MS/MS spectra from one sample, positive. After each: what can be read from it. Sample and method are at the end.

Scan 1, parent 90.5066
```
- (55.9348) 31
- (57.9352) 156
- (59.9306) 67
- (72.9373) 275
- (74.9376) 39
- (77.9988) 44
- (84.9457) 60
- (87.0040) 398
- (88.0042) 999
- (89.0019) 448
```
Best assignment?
Unassigned. tR 7.8 min.

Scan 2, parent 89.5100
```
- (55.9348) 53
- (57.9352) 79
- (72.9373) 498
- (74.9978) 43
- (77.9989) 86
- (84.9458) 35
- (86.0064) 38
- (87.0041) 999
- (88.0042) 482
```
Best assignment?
Unassigned. tR 7.8 min.

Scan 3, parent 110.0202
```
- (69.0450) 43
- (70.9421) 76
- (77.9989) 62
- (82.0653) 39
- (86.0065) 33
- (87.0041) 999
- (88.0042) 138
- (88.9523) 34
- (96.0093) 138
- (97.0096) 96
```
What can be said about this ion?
Not annotated. tR 8.5 min.

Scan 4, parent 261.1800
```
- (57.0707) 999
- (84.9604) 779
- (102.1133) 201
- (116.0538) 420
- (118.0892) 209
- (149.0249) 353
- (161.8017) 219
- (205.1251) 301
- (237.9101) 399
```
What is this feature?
No annotation. tR 8.5 min.

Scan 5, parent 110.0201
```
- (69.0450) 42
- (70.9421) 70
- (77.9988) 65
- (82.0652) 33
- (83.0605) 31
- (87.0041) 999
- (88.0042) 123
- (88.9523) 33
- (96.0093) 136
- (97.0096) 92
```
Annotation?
Unassigned. tR 8.6 min.

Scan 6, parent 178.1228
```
- (58.0656) 183 = C3H8N+
- (88.0216) 73
- (91.0542) 125 = C7H7+ loss of C4H9NO
- (119.0494) 511 = C8H7O+ loss of C3H9N
- (120.0542) 53
- (131.9763) 38
- (155.9747) 107
- (172.9529) 124
- (174.9853) 85
- (178.1228) 999 = C11H16NO+ precursor
```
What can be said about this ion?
Composition C11H16NO+; not identified further. Class: Benzene and substituted derivatives. Estimated probability 0.99. tR 8.9 min.
Candidates for C11H16NO [M]+, with the chance of each: (2-formylphenyl)methyl-trimethylazanium, C[N+](C)(C)Cc1ccccc1C=O 0.28; (3-formylphenyl)methyl-trimethylazanium, C[N+](C)(C)Cc1cccc(C=O)c1 0.22; trimethyl(phenacyl)azanium, C[N+](C)(C)CC(=O)c1ccccc1 0.10; something else 0.40

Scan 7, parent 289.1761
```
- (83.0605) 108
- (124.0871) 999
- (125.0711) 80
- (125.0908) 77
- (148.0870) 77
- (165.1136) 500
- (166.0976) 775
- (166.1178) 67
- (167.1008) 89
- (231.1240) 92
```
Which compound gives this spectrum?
No confident match or formula. tR 7.8 min.

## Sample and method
Species: Mus musculus
Acquired on: Q Exactive
Study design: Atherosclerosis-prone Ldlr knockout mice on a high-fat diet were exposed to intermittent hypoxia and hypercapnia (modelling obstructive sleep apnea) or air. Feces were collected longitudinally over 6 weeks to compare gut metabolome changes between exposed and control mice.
Treatment: intermittent hypoxia and hypercapnia
Medium: high-fat diet
Genotype: Ldlr knockout
Material: feces
Health: obstructive sleep apnea model
Method: RPLC positive mode Q Exactive
Time: age 15 weeks
Study: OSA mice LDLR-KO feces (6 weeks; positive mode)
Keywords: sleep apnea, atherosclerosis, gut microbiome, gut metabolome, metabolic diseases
